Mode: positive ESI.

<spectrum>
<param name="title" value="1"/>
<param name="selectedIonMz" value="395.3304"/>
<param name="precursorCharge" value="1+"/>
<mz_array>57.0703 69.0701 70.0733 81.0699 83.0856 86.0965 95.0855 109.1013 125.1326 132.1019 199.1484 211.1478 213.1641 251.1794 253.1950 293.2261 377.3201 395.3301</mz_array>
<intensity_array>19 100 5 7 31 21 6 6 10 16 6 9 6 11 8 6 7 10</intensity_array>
<annotation>"C4H9+" "C5H9+" "" "C6H9+" "C6H11+" "" "C7H11+" "C8H13+" "C9H17+" "" "C15H19+ (C13H24O lost)" "C16H19+ (C12H24O lost)" "C16H21+ (C12H22O lost)" "C19H23+ (C9H20O lost)" "C19H25+ (C9H18O lost)" "C22H29+ (C6H14O lost)" "C28H41+ (H2O lost)" "C28H43O+ (precursor)"</annotation>
</spectrum>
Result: Precursor ion composition C28H43O+; no structure assigned. Eluted at 468 s.

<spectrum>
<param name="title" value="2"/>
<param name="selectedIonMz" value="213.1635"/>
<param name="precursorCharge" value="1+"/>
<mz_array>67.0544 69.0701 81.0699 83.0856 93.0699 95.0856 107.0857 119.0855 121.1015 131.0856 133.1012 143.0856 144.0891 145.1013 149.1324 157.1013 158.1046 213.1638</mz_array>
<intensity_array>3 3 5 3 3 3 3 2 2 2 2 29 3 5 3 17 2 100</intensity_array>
<annotation>"C5H7+ (C11H14 lost)" "C5H9+ (C11H12 lost)" "C6H9+ (C10H12 lost)" "C6H11+ (C10H10 lost)" "C7H9+ (C9H12 lost)" "C7H11+ (C9H10 lost)" "C8H11+ (C8H10 lost)" "C9H11+ (C7H10 lost)" "C9H13+ (C7H8 lost)" "C10H11+ (C6H10 lost)" "C10H13+ (C6H8 lost)" "C11H11+ (C5H10 lost)" "" "C11H13+ (C5H8 lost)" "C11H17+ (C5H4 lost)" "C12H13+ (C4H8 lost)" "" "C16H21+ (precursor)"</annotation>
</spectrum>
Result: The ion is C16H21+. Eluted at 470 s.

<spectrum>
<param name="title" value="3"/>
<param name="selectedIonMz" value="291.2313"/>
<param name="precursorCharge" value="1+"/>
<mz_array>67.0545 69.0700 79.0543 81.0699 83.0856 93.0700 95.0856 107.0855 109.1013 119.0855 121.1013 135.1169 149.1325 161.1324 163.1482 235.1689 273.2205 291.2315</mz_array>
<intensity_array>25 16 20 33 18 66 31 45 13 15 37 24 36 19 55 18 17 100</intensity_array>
<annotation>"C5H7+" "C5H9+" "C6H7+" "C6H9+" "C6H11+" "C7H9+ (C12H22O2 lost)" "C7H11+ (C12H20O2 lost)" "C8H11+ (C11H20O2 lost)" "C8H13+ (C11H18O2 lost)" "C9H11+ (C10H20O2 lost)" "C9H13+ (C10H18O2 lost)" "C10H15+ (C9H16O2 lost)" "C11H17+ (C8H14O2 lost)" "C12H17+ (C7H14O2 lost)" "C12H19+ (C7H12O2 lost)" "C15H23O2+ (C4H8 lost)" "C19H29O+ (H2O lost)" "C19H31O2+ (precursor)"</annotation>
</spectrum>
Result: The ion is C19H31O2+. Likely class: Fatty Acyls. Eluted at 470 s.

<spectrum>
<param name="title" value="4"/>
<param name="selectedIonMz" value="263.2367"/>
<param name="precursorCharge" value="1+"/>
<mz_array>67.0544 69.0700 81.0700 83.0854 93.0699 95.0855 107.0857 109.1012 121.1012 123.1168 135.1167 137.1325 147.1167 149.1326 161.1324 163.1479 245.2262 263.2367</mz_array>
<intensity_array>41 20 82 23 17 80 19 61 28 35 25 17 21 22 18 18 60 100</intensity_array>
<annotation>"C5H7+ (C13H24O lost)" "C5H9+ (C13H22O lost)" "C6H9+ (C12H22O lost)" "C6H11+ (C12H20O lost)" "C7H9+ (C11H22O lost)" "C7H11+ (C11H20O lost)" "C8H11+ (C10H20O lost)" "C8H13+ (C10H18O lost)" "C9H13+ (C9H18O lost)" "C9H15+ (C9H16O lost)" "C10H15+ (C8H16O lost)" "C10H17+ (C8H14O lost)" "C11H15+ (C7H16O lost)" "C11H17+ (C7H14O lost)" "C12H17+ (C6H14O lost)" "C12H19+ (C6H12O lost)" "C18H29+ (H2O lost)" "C18H31O+ (precursor)"</annotation>
</spectrum>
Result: The ion is C18H31O+. Likely class: Fatty Acyls. Eluted at 472 s.

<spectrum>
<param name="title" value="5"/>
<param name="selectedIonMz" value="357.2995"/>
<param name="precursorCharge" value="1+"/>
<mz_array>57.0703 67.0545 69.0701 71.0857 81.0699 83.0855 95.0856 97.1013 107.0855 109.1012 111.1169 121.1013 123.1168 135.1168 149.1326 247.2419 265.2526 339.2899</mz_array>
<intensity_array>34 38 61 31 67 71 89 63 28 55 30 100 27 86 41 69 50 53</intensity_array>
<annotation>"C4H9+" "C5H7+" "C5H9+" "C5H11+" "C6H9+" "C6H11+" "C7H11+" "C7H13+" "C8H11+" "C8H13+" "C8H15+" "C9H13+" "C9H15+" "C10H15+" "C11H17+" "C18H31+ (C3H10O4 lost)" "C18H33O+ (C3H8O3 lost)" "C21H39O3+ (H2O lost)"</annotation>
</spectrum>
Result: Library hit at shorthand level: MG 18:1 | C21H40O4 | [M+H]+. Double-bond position and branching are not determined. Compound class: monoacylglycerol. Eluted at 472 s.

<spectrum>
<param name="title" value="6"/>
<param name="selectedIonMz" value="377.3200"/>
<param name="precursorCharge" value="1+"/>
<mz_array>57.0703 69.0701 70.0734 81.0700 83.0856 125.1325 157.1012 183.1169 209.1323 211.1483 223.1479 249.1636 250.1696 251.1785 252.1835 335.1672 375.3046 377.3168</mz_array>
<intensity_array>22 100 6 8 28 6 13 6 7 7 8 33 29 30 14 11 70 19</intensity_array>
<annotation>"C4H9+" "C5H9+" "" "C6H9+" "C6H11+" "C9H17+" "C12H13+" "C14H15+ (C14H26 lost)" "C16H17+ (C12H24 lost)" "C16H19+ (C12H22 lost)" "C17H19+ (C11H22 lost)" "C19H21+ (C9H20 lost)" "" "" "" "" "" "C28H41+ (precursor)"</annotation>
</spectrum>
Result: The ion is C28H41+. Eluted at 475 s.
Candidates, with the chance of each: CC(C)C(C)C=CC(C)C1CCC2C3=CC=C4C=CCCC4(C)C3=CCC21C as [M+H]+ (0.26); Cc1c2c(cc3c1CCC1(C)C3=CCC1C(C)C=CC(C)C(C)C)CCCC2 as [M+H]+ (0.20); 5,6-Epoxyergosterol, CC(C)C(C)C=CC(C)C1CCC2C3=CC4OC45CC(O)CCC5(C)C3CCC21C as [M+H-2H2O]+ (0.04); not listed (0.50)

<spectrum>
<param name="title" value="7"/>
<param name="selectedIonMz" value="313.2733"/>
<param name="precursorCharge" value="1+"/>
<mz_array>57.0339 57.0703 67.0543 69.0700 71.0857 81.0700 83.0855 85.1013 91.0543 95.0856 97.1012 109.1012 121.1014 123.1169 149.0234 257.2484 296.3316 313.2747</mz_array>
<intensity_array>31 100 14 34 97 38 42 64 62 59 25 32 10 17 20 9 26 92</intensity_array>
<annotation>"C3H5O+" "C4H9+" "C5H7+" "C5H9+" "C5H11+" "C6H9+" "C6H11+" "C6H13+" "C7H7+" "C7H11+" "C7H13+" "C8H13+" "C9H13+ (C10H24O3 lost)" "C9H15+ (C10H22O3 lost)" "" "C16H33O2+ (C3H4O lost)" "" "C19H37O3+ (precursor)"</annotation>
</spectrum>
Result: The ion is C19H37O3+. Likely class: Glycerolipids. Eluted at 475 s.

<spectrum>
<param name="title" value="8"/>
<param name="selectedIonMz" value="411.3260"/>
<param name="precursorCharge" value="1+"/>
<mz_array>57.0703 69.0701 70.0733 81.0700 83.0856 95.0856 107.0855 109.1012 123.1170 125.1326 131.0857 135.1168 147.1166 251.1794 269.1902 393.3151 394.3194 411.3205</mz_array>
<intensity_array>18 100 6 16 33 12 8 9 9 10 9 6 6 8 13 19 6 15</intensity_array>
<annotation>"C4H9+" "C5H9+" "" "C6H9+" "C6H11+" "C7H11+" "C8H11+" "C8H13+" "C9H15+" "C9H17+" "C10H11+" "C10H15+" "C11H15+" "C19H23+ (C9H20O2 lost)" "C19H25O+ (C9H18O lost)" "C28H41O+ (H2O lost)" "" ""</annotation>
</spectrum>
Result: The ion is C28H43O2+. Likely class: Steroids and steroid derivatives. Eluted at 475 s.

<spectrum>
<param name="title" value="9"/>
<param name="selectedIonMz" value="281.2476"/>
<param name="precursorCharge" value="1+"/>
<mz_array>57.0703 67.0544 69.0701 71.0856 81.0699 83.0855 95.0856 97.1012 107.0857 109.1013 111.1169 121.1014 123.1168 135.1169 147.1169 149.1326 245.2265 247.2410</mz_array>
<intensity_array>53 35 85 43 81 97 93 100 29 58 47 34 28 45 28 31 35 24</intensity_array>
<annotation>"C4H9+" "C5H7+" "C5H9+" "C5H11+" "C6H9+" "C6H11+ (C12H22O2 lost)" "C7H11+ (C11H22O2 lost)" "C7H13+ (C11H20O2 lost)" "C8H11+ (C10H22O2 lost)" "C8H13+ (C10H20O2 lost)" "C8H15+ (C10H18O2 lost)" "C9H13+ (C9H20O2 lost)" "C9H15+ (C9H18O2 lost)" "C10H15+ (C8H18O2 lost)" "C11H15+ (C7H18O2 lost)" "C11H17+ (C7H16O2 lost)" "C18H29+ (2 H2O lost)" ""</annotation>
</spectrum>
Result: The ion is C18H33O2+. Likely class: Fatty Acyls. Eluted at 478 s.

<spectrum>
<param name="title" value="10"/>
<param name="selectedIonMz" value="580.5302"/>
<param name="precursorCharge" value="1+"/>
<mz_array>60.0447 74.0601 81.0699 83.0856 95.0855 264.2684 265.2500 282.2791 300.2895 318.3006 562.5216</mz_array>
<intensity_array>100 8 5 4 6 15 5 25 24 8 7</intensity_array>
<annotation>"C2H6NO+" "C3H8NO+" "C6H9+" "C6H11+" "C7H11+" "C18H34N+" "" "C18H36NO+" "C18H38NO2+" "C18H40NO3+" "C36H68NO3+ (H2O lost)"</annotation>
</spectrum>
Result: Ion C36H70NO4+, likely [M+H]+ of C36H69NO4; structure open. Eluted at 478 s.

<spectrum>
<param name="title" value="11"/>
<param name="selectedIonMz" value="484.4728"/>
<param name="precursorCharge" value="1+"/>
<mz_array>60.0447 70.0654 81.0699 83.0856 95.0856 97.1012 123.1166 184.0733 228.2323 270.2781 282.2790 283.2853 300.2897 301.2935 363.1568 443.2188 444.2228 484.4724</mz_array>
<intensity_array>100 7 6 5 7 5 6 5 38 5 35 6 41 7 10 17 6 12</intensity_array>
<annotation>"C2H6NO+" "C4H8N+" "C6H9+" "C6H11+" "C7H11+" "C7H13+" "C9H15+" "" "C14H30NO+" "" "C18H36NO+" "" "C18H38NO2+ (C12H24O lost)" "" "" "" "" "C30H62NO3+ (precursor)"</annotation>
</spectrum>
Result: Lipid Cer 30:0;O2 (C30H61NO3, [M+H]+); chains and positions are not fixed. Eluted at 480 s.

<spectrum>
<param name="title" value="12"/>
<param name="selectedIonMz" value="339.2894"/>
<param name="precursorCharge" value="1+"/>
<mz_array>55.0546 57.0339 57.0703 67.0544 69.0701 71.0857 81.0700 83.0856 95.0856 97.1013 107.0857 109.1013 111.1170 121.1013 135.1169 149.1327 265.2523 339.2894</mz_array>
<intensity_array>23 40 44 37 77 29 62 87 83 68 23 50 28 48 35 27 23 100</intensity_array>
<annotation>"C4H7+" "C3H5O+" "C4H9+" "C5H7+" "C5H9+" "C5H11+" "C6H9+" "C6H11+" "C7H11+" "C7H13+" "C8H11+" "C8H13+" "C8H15+" "C9H13+" "C10H15+" "C11H17+ (C10H22O3 lost)" "C18H33O+ (C3H6O2 lost)" "C21H39O3+ (precursor)"</annotation>
</spectrum>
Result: Ion C21H39O3+, likely [M+H-H2O]+ of C21H40O4; structure open. Likely class: Glycerolipids. Eluted at 480 s.

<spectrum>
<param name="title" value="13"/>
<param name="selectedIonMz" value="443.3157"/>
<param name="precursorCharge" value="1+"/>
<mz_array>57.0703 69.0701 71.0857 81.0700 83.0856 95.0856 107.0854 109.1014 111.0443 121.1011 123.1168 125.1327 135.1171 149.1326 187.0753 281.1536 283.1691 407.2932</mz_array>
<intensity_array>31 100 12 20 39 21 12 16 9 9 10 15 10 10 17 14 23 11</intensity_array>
<annotation>"C4H9+" "C5H9+" "" "C6H9+" "C6H11+" "C7H11+" "C8H11+" "C8H13+" "" "C9H13+" "C9H15+" "" "C10H15+" "C11H17+" "C12H11O2+" "" "C19H23O2+ (C9H20O2 lost)" "C28H39O2+ (2 H2O lost)"</annotation>
</spectrum>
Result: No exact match. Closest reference: Ergosterol peroxide, CC(C)C(C)C=CC(C)C1CCC2C1(C)CCC1C23C=CC2(CC(O)CCC12C)OO3 ([M+H]+ 429.3363), shifted by +13.9793 (+O -H2). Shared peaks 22, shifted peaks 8. Formula C28H42O4, [M+H]+. Treat the relationship as a lead only. Eluted at 482 s.

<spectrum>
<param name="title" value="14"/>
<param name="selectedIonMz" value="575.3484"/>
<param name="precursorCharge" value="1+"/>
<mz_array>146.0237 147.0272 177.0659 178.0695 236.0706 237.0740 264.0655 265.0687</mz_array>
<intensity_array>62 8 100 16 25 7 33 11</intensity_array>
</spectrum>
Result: No annotation. Eluted at 483 s.

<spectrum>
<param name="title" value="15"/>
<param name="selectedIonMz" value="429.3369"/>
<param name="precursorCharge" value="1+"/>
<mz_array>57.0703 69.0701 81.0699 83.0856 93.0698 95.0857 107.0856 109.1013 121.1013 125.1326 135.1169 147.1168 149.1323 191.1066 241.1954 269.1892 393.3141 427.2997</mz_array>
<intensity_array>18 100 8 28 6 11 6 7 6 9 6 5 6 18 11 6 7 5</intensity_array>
<annotation>"C4H9+" "C5H9+" "C6H9+" "C6H11+" "C7H9+" "C7H11+" "C8H11+" "C8H13+" "C9H13+" "" "C10H15+" "C11H15+" "C11H17+" "C12H15O2+" "" "C19H25O+ (C9H20O2 lost)" "C28H41O+ (2 H2O lost)" ""</annotation>
</spectrum>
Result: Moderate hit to Ergosterol peroxide, CC(C)C(C)C=CC(C)C1CCC2C1(C)CCC1C23C=CC2(CC(O)CCC12C)OO3; C28H44O3 as [M+H]+. The formula is firmer than the structure. Belongs to Lipids and lipid-like molecules > Steroids and steroid derivatives. Eluted at 485 s.

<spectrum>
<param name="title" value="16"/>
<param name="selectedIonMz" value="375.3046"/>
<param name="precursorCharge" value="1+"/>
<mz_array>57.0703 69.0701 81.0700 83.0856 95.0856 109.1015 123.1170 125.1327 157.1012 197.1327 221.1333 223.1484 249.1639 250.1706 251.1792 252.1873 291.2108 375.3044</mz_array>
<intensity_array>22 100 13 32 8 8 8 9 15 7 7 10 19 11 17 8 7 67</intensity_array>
<annotation>"C4H9+" "C5H9+" "C6H9+" "C6H11+" "C7H11+" "C8H13+" "C9H15+" "C9H17+" "C12H13+" "C15H17+ (C13H22 lost)" "C17H17+ (C11H22 lost)" "C17H19+ (C11H20 lost)" "C19H21+ (C9H18 lost)" "" "C19H23+ (C9H16 lost)" "" "C22H27+ (C6H12 lost)" "C28H39+ (precursor)"</annotation>
</spectrum>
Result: The ion is C28H39+. Eluted at 488 s.

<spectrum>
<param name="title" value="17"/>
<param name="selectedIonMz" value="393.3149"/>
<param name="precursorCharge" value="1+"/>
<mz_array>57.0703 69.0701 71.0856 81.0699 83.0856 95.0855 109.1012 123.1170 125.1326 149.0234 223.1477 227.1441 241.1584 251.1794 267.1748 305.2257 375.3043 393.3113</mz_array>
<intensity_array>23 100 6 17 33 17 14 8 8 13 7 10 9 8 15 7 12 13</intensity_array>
<annotation>"C4H9+" "C5H9+" "C5H11+" "C6H9+" "C6H11+" "C7H11+" "C8H13+" "C9H15+" "C9H17+" "" "C17H19+ (C11H22O lost)" "C16H19O+ (C12H22 lost)" "C17H21O+ (C11H20 lost)" "C19H23+ (C9H18O lost)" "C19H23O+ (C9H18 lost)" "C23H29+ (C5H12O lost)" "C28H39+ (H2O lost)" "C28H41O+ (precursor)"</annotation>
</spectrum>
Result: The ion is C28H41O+. Likely class: Steroids and steroid derivatives. Eluted at 490 s.

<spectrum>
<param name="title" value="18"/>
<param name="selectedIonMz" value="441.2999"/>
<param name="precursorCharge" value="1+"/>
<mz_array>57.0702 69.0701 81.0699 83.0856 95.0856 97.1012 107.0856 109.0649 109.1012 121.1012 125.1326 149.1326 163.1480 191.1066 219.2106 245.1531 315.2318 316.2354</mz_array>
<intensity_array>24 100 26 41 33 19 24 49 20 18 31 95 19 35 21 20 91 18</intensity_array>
<annotation>"C4H9+" "C5H9+" "C6H9+" "C6H11+" "C7H11+" "C7H13+" "C8H11+" "C7H9O+" "C8H13+" "C9H13+" "C9H17+" "C11H17+" "C12H19+" "C12H15O2+" "C16H27+" "C16H21O2+ (C12H20O2 lost)" "C21H31O2+ (C7H10O2 lost)" ""</annotation>
</spectrum>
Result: Tentative composition C28H41O4+. Eluted at 490 s.

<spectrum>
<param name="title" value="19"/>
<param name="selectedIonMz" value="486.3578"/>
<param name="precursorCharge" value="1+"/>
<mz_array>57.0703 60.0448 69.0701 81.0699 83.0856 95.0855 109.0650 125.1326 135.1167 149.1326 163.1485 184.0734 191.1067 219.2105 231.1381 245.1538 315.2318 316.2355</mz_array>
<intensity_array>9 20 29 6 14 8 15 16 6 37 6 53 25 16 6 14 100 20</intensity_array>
<annotation>"C4H9+" "C2H6NO+" "C5H9+" "C6H9+" "C6H11+" "C7H11+" "C7H9O+" "C9H17+" "C10H15+" "C11H17+" "C12H19+" "C9H12O4+•" "C12H15O2+" "C16H27+" "C15H19O2+" "C16H21O2+" "C21H31O2+ (C9H17NO2 lost)" ""</annotation>
</spectrum>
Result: Precursor ion composition C30H48NO4+; no structure assigned. Eluted at 490 s.

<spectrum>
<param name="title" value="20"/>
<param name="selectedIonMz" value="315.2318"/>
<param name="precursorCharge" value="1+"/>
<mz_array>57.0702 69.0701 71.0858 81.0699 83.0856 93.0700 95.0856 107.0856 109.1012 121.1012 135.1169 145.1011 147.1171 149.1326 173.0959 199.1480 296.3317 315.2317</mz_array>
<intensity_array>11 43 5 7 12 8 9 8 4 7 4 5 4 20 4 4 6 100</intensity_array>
<annotation>"C4H9+" "C5H9+" "C5H11+" "C6H9+" "C6H11+" "C7H9+" "C7H11+" "C8H11+" "C8H13+" "C9H13+ (C12H18O2 lost)" "C10H15+ (C11H16O2 lost)" "C11H13+ (C10H18O2 lost)" "C11H15+ (C10H16O2 lost)" "C11H17+ (C10H14O2 lost)" "C12H13O+ (C9H18O lost)" "C15H19+ (C6H12O2 lost)" "" "C21H31O2+ (precursor)"</annotation>
</spectrum>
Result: The ion is C21H31O2+. May be an in-source fragment of scan 18. Eluted at 491 s.

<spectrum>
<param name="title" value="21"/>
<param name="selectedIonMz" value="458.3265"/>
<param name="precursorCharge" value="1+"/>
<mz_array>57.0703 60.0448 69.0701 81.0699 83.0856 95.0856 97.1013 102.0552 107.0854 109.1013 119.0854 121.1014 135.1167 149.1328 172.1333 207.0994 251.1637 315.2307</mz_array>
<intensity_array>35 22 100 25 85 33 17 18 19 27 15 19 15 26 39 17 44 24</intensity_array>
<annotation>"C4H9+" "C2H6NO+" "C5H9+" "C6H9+" "C6H11+" "C7H11+" "C7H13+" "C4H8NO2+" "C8H11+" "C8H13+" "C9H11+" "C9H13+" "C10H15+" "C11H17+" "C9H18NO2+" "" "C15H23O3+" ""</annotation>
</spectrum>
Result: Tentative composition C28H44NO4+. Eluted at 493 s.

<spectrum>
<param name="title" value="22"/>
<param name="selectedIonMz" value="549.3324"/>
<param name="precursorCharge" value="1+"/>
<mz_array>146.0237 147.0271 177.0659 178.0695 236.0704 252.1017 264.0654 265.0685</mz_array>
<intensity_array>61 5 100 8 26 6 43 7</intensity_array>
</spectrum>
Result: No confident match or formula. Eluted at 496 s.

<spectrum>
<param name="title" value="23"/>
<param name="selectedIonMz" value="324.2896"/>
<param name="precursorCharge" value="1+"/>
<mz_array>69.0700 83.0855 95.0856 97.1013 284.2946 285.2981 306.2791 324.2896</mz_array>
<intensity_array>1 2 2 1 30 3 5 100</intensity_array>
<annotation>"C5H9+" "C6H11+" "C7H11+" "C7H13+" "" "" "C20H36NO+ (H2O lost)" "C20H38NO2+ (precursor)"</annotation>
</spectrum>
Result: The ion is C20H38NO2+. Eluted at 498 s.

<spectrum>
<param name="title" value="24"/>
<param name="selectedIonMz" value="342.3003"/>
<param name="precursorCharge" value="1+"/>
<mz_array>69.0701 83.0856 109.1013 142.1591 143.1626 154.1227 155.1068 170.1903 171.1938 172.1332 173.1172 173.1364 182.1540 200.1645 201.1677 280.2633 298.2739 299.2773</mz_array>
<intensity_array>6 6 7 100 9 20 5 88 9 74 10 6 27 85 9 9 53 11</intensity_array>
<annotation>"C5H9+" "C6H11+" "C8H13+" "C9H20N+" "" "C9H16NO+ (C11H24O2 lost)" "C9H15O2+ (C11H25NO lost)" "C11H24N+ (C9H16O3 lost)" "" "C9H18NO2+ (C11H22O lost)" "C9H17O3+ (C11H23N lost)" "" "C11H20NO+ (C9H20O2 lost)" "C11H22NO2+ (C9H18O lost)" "" "C18H34NO+ (C2H6O2 lost)" "C18H36NO2+ (C2H4O lost)" ""</annotation>
</spectrum>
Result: Tentative composition C20H40NO3+. Eluted at 498 s.

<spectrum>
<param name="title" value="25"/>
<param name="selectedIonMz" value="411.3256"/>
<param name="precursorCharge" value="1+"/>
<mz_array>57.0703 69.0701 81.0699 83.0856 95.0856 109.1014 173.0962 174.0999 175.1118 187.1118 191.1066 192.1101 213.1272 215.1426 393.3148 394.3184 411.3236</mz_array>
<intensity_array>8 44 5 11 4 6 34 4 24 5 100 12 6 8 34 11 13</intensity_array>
<annotation>"C4H9+" "C5H9+" "C6H9+" "C6H11+" "C7H11+" "C8H13+" "C12H13O+" "" "C12H15O+" "C13H15O+" "C12H15O2+" "" "C15H17O+ (C13H26O lost)" "C15H19O+ (C13H24O lost)" "C28H41O+ (H2O lost)" "" "C28H43O2+ (precursor)"</annotation>
</spectrum>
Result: Tentative composition C28H43O2+. Another ion of the same compound would help confirm this. Eluted at 500 s.

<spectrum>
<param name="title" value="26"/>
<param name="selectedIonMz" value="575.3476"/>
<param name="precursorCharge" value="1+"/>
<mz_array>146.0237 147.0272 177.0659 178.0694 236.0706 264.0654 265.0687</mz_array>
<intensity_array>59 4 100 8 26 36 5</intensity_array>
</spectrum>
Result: No annotation. Eluted at 500 s.

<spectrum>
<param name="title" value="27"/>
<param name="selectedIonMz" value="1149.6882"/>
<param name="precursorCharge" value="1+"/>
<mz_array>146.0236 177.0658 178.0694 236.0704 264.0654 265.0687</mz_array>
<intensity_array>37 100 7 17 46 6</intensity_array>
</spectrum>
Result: Unassigned. Eluted at 503 s.

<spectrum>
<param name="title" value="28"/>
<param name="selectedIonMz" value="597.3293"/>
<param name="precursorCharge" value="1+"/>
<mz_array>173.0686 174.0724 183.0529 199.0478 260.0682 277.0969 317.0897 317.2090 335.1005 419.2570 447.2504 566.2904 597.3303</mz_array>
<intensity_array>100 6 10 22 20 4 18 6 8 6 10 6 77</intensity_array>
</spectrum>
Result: No annotation. Eluted at 503 s.

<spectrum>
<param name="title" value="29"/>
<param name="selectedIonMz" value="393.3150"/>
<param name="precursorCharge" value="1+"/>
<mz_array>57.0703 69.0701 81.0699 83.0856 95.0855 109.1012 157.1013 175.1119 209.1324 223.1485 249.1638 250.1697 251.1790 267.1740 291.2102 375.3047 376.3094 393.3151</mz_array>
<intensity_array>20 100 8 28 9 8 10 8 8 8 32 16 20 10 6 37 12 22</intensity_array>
<annotation>"C4H9+" "C5H9+" "C6H9+" "C6H11+" "C7H11+" "C8H13+" "C12H13+" "C12H15O+" "C16H17+ (C12H24O lost)" "C17H19+ (C11H22O lost)" "C19H21+ (C9H20O lost)" "" "C19H23+ (C9H18O lost)" "C19H23O+ (C9H18 lost)" "C22H27+ (C6H14O lost)" "C28H39+ (H2O lost)" "" "C28H41O+ (precursor)"</annotation>
</spectrum>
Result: The ion is C28H41O+. Eluted at 511 s.

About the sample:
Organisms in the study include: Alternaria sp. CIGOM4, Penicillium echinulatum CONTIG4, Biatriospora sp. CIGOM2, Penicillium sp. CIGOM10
MS platform: Q Exactive Plus
Material: rice culture organic extract
Dataset: CIGOM SELECTED 15 g 20210726 MASSIVE
Tags: marine fungi, deep-sea sediments, metabolomics
